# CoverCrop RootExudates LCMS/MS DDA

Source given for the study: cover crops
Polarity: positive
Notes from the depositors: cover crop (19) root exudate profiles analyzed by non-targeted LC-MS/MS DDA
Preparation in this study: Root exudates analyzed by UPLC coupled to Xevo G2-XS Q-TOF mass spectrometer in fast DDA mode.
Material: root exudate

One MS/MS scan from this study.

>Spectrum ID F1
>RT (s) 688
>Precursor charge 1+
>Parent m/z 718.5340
> 80.953 30
> 133.089 25
> 164.084 42
> 165.100 47
> 195.000 41
> 239.236 27
> 265.258 40
> 339.310 37
> 357.010 45
> 367.319 52 C23H43O3+
> 451.323 85
> 478.128 33
> 498.242 27
> 524.268 35
> 545.958 27
> 552.270 37
> 577.521 999 C37H69O4+ loss of C2H8NO4P
> 578.291 27
> 578.495 30
> 578.525 232
> 578.550 71 C37H72NO3+ loss of C2H5O5P
> 599.594 62
> 603.004 32
> 626.969 35
> 638.454 56 C36H65NO6P+ loss of C3H12O2
> 672.239 26
> 677.338 26
> 677.364 30
Result: Ion formula C39H77NO8P+; adduct and structure open.
